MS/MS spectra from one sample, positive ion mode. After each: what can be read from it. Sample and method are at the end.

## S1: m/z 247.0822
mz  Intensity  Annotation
247.083  60  C11H11N4O3+ precursor
220.072  8  C10H10N3O3+ loss of HCN
202.061  100  C10H8N3O2+ loss of CH3NO
Which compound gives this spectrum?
Likely formula C11H10N4O3 ([M+H]+, ion C11H11N4O3+). Confidence 0.88. RT 5.9 min.

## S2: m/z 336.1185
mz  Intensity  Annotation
336.114  5
318.206  5
318.108  21  C15H16N3O5+ loss of H2O
301.082  12  C15H13N2O5+ loss of H2O + NH3
300.098  70  C15H14N3O4+ loss of 2 H2O
293.113  5  C14H17N2O5+ loss of HNCO
276.084  6
275.102  31  C14H15N2O4+ loss of CH3NO2
274.119  44  C14H16N3O3+ loss of CH2O3
273.087  12  C14H13N2O4+ loss of CH5NO2
258.075  6  C14H12NO4+ loss of CH6N2O2
257.091  9  C14H13N2O3+ loss of CH5NO3
256.108  100  C14H14N3O2+ loss of CH4O4
248.091  4  C13H14NO4+ loss of C2H4N2O2
247.107  6  C13H15N2O3+ loss of C2H3NO3
246.064  7
238.098  4  C14H12N3O+ loss of CH6O5
232.946  4
232.096  6  C13H14NO3+
231.113  47  C13H15N2O2+
229.097  8  C13H13N2O2+
228.113  9  C13H14N3O+
213.102  7  C13H13N2O+
152.034  50  C7H6NO3+
140.094  8
139.086  5  C7H11N2O+
124.075  5  C7H10NO+
123.092  10  C7H11N2+
What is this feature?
Ion formula probably C15H18N3O6+. Confidence 0.65. RT 6.1 min.
Candidates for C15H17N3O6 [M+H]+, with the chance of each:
CC1=C(O)C(=O)C2=C(COC(N)=O)C3(O)C4C(CN3C2=C1O)N4C: 14%
COC1=C(C)C(O)=C2C(=C(COC(N)=O)C3(O)C4NC4CN23)C1=O: 4%
none of these: 82%

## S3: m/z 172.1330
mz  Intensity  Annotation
172.133  29  C9H18NO2+ precursor
144.044  5
130.123  100  C7H16NO+ loss of C2H2O
112.112  5  C7H14N+ loss of C2H4O2
95.085  6  C7H11+ loss of C2H7NO2
90.055  8  C3H8NO2+ loss of C6H10
Annotation?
Likely formula C9H17NO2 ([M+H]+, ion C9H18NO2+). Confidence 0.87. RT 6.1 min.

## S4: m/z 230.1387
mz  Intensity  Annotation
230.135  13
146.045  27  C5H8NO4+ loss of C6H12
128.034  100  C5H6NO3+
100.039  10  C4H6NO2+
What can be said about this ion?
Composition C11H20NO4+; not identified further. Confidence 0.94. RT 6.3 min.

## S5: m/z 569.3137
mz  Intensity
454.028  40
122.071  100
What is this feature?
[M+Na]+ of C24H50O13: dodecaethylene glycol, OCCOCCOCCOCCOCCOCCOCCOCCOCCOCCOCCOCCO. Another ion of the same compound would help confirm this. Confidence 0.90. RT 6.9 min.

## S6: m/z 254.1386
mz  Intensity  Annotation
254.136  13  C13H20NO4+ precursor
236.128  100  C13H18NO3+ loss of H2O
225.102  5
218.118  7  C13H16NO2+ loss of 2 H2O
204.102  7  C12H14NO2+ loss of CH6O2
190.123  12  C12H16NO+ loss of CH2O2 + H2O
186.149  8
152.070  11  C8H10NO2+
118.086  16  C5H12NO2+
101.060  13  C5H9O2+
69.070  9  C5H9+
What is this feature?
Composition C13H20NO4+; not identified further. Confidence 1.00. RT 7.1 min.

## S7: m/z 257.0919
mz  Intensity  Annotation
257.092  100  C14H13N2O3+ precursor
242.105  1
242.069  4  C13H10N2O3+•
239.108  1
239.082  1  C14H11N2O2+ loss of H2O
229.134  1
229.098  9  C13H13N2O2+ loss of CO
215.105  1
214.074  4  C12H10N2O2+•
211.149  1
211.111  1
201.103  1
197.133  1
197.096  1
183.118  1
160.134  1
88.089  2
88.083  1
81.072  1
81.067  1
Annotation?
Likely formula C14H12N2O3 ([M+H]+, ion C14H13N2O3+). Confidence 0.92. RT 7.4 min.

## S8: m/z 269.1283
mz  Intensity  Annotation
269.129  100  C16H17N2O2+ precursor
254.105  15  C15H14N2O2+•
241.134  19  C15H17N2O+ loss of CO
241.099  6
240.126  27  C15H16N2O+•
226.110  13  C14H14N2O+•
Identity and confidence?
Likely formula C16H16N2O2 ([M+H]+, ion C16H17N2O2+). Confidence 0.84. RT 7.5 min.

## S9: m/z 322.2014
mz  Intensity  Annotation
322.202  100  C18H28NO4+ precursor
304.228  2
304.192  6
304.156  1
286.216  1
286.180  3  C18H24NO2+ loss of 2 H2O
276.231  1
276.195  4  C17H26NO2+ loss of CH2O2
249.980  17
214.144  7  C11H20NO3+
209.165  3
196.133  13  C11H18NO2+
182.118  17  C10H16NO2+
178.122  2  C11H16NO+
170.118  5  C9H16NO2+
164.107  1  C10H14NO+
152.107  5  C9H14NO+
150.128  1  C10H16N+
147.081  16  C10H11O+
141.091  6  C8H13O2+
124.112  3  C8H14N+
123.081  2  C8H11O+
121.065  1  C8H9O+
119.085  2  C9H11+
117.102  3
100.076  1  C5H10NO+
95.085  17  C7H11+
74.060  1  C3H8NO+
What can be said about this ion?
Likely formula C18H27NO4 ([M+H]+, ion C18H28NO4+). Confidence 0.99. RT 7.7 min.

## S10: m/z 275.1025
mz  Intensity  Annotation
275.103  24  C14H15N2O4+ precursor
257.092  100  C14H13N2O3+ loss of H2O
247.108  8  C13H15N2O3+ loss of CO
242.068  7
231.113  10  C13H15N2O2+ loss of CO2
230.118  4
229.097  56  C13H13N2O2+ loss of CH2O2
214.087  27
203.118  9  C12H15N2O+ loss of C2O3
201.103  7  C12H13N2O+ loss of C2H2O3
191.045  5  C9H7N2O3+ loss of C5H8O
189.102  15  C11H13N2O+ loss of C3H2O3
138.055  5  C7H8NO2+
What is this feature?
Likely formula C14H14N2O4 ([M+H]+, ion C14H15N2O4+). Confidence 0.75. RT 8.1 min.

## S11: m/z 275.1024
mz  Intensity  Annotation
275.103  37  C14H15N2O4+ precursor
257.092  98  C14H13N2O3+ loss of H2O
247.109  11
229.120  4
229.097  94  C13H13N2O2+ loss of CH2O2
229.062  4
215.107  4
214.086  100  C13H12NO2+ loss of CH3NO2
201.103  20  C12H13N2O+ loss of C2H2O3
191.045  16  C9H7N2O3+ loss of C5H8O
189.102  41  C11H13N2O+ loss of C3H2O3
Best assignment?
Likely formula C14H14N2O4 ([M+H]+, ion C14H15N2O4+). Confidence 0.76. RT 8.7 min.

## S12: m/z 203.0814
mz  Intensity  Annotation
203.083  38  C11H11N2O2+ precursor
175.087  100  C10H11N2O+ loss of CO
161.060  4  C10H9O2+ loss of CH2N2
159.092  41  C10H11N2+ loss of CO2
157.076  4  C10H9N2+ loss of CH2O2
Best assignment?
Composition C11H11N2O2+; not identified further. Confidence 1.00. RT 8.7 min.

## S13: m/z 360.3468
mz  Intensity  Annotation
342.337  17  C21H44NO2+ loss of H2O
325.330  20
324.326  100  C21H42NO+ loss of 2 H2O
306.316  8  C21H40N+ loss of 3 H2O
294.316  11  C20H40N+ loss of CH6O3
109.103  5
95.087  6
Annotation?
Likely formula C21H45NO3 ([M+H]+, ion C21H46NO3+). Confidence 0.98. RT 9.4 min.

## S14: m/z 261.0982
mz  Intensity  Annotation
217.109  14  C11H13N4O+ loss of CO2
200.082  94  C11H10N3O+ loss of CH3NO2
174.103  100  C10H12N3+ loss of C2HNO3
Identity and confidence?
Likely formula C12H12N4O3 ([M+H]+, ion C12H13N4O3+). Confidence 0.77. RT 9.5 min.

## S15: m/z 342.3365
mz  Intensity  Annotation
342.337  32  C21H44NO2+ precursor
324.326  100  C21H42NO+ loss of H2O
306.316  9  C21H40N+ loss of 2 H2O
294.316  13  C20H40N+ loss of CH4O2
109.101  6  C8H13+
95.085  9  C7H11+
81.070  6  C6H9+
What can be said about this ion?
Likely formula C21H43NO2 ([M+H]+, ion C21H44NO2+). Confidence 0.98. RT 9.6 min.

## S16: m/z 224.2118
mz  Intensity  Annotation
224.212  80  C13H26N3+ precursor
192.066  7
137.133  5  C10H17+ loss of C3H9N3
95.085  18  C7H11+
88.087  100  C3H10N3+
81.070  38  C6H9+
69.070  8  C5H9+
Identity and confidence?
Likely formula C13H25N3 ([M+H]+, ion C13H26N3+). Confidence 0.93. RT 9.7 min.

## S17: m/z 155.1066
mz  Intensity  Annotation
155.106  52  C9H15O2+ precursor
153.070  5
137.096  58  C9H13O+ loss of H2O
113.096  6  C7H13O+ loss of C2H2O
109.101  100  C8H13+ loss of CH2O2
109.065  5  C7H9O+ loss of C2H6O
98.984  5
95.085  7  C7H11+ loss of C2H4O2
95.049  5  C6H7O+ loss of C3H8O
81.070  5  C6H9+ loss of C3H6O2
67.054  11  C5H7+ loss of C4H8O2
Which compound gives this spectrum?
Likely formula C9H14O2 ([M+H]+, ion C9H15O2+). Confidence 0.91. RT 9.8 min.

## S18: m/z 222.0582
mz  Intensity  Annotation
204.048  100  C11H10NOS+ loss of H2O
176.053  25  C10H10NS+ loss of CH2O2
162.037  5  C9H8NS+ loss of C2H4O2
Best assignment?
Likely formula C11H11NO2S ([M+H]+, ion C11H12NO2S+). Confidence 0.98. RT 10.5 min.
Candidates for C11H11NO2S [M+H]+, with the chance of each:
4-(1,3-benzothiazol-2-yl)butanoic acid, O=C(O)CCCc1nc2ccccc2s1: 25%
none of these: 75%

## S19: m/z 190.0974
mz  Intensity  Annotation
190.097  100  C10H12N3O+ precursor
173.097  1
172.087  6  C10H10N3+ loss of H2O
162.090  2
162.038  1
148.022  1
145.101  1
121.065  1  C8H9O+ loss of C2H3N3
120.082  1  C8H10N+ loss of C2H2N2O
108.044  2  C6H6NO+ loss of C4H6N2
105.033  2  C7H5O+ loss of C3H7N3
What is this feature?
Composition C10H12N3O+; not identified further. Confidence 1.00. RT 10.7 min.

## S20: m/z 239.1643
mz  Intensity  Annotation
239.165  73  C14H23O3+ precursor
221.153  83  C14H21O2+ loss of H2O
221.135  17
221.117  21
211.149  22
211.112  31
203.144  34  C14H19O+ loss of 2 H2O
197.133  19
197.095  23
193.159  95  C13H21O+ loss of CH2O2
183.116  19
179.107  51  C11H15O2+ loss of C3H8O
177.164  100  C13H21+ loss of CH2O3
175.149  27  C13H19+ loss of CH2O2 + H2O
175.112  18  C12H15O+ loss of C2H8O2
161.096  25  C11H13O+ loss of C3H10O2
151.112  29  C10H15O+ loss of C4H8O2
149.133  22  C11H17+ loss of C3H6O3
137.096  21  C9H13O+
135.117  45  C10H15+
133.101  18  C10H13+
123.117  37  C9H15+
121.101  72  C9H13+
121.065  21  C8H9O+
119.085  18  C9H11+
109.101  24  C8H13+
107.086  33  C8H11+
95.085  26  C7H11+
Best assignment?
Likely formula C14H22O3 ([M+H]+, ion C14H23O3+). Confidence 0.91. RT 10.9 min.

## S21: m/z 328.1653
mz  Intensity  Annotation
310.155  100  C18H20N3O2+ loss of H2O
296.139  9  C17H18N3O2+ loss of CH4O
295.132  45  C17H17N3O2+•
282.161  42  C17H20N3O+ loss of CH2O2
278.130  8
268.145  14  C16H18N3O+ loss of C2H4O2
220.097  51  C12H14NO3+
218.118  8  C13H16NO2+
192.102  57  C11H14NO2+
161.071  96  C9H9N2O+
150.091  11  C9H12NO+
147.055  5  C8H7N2O+
92.049  8  C6H6N+
Annotation?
Likely formula C18H21N3O3 ([M+H]+, ion C18H22N3O3+). Confidence 0.95. RT 11.1 min.

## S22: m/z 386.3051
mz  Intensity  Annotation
386.305  25  C25H40NO2+ precursor
354.994  6
269.226  14  C20H29+
213.163  6  C16H21+
199.148  6  C15H19+
187.148  6  C14H19+
185.132  7  C14H17+
173.133  9  C13H17+
171.117  8  C13H15+
159.117  10  C12H15+
157.102  7  C12H13+
145.101  13  C11H13+
133.101  10  C10H13+
131.085  16  C10H11+
129.070  5  C10H9+
121.101  7  C9H13+
119.085  8  C9H11+
118.086  12  C5H12NO2+
117.070  10  C9H9+
107.085  7  C8H11+
105.070  15  C8H9+
95.085  10  C7H11+
93.070  10  C7H9+
91.054  12  C7H7+
81.070  10  C6H9+
79.054  9  C6H7+
72.081  100  C4H10N+
70.065  6  C4H8N+
What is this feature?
Composition C25H40NO2+; not identified further. Confidence 0.96. RT 11.6 min.

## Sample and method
Source given for the study: environmental samples
Mass spectrometer: Q Exactive
Preparation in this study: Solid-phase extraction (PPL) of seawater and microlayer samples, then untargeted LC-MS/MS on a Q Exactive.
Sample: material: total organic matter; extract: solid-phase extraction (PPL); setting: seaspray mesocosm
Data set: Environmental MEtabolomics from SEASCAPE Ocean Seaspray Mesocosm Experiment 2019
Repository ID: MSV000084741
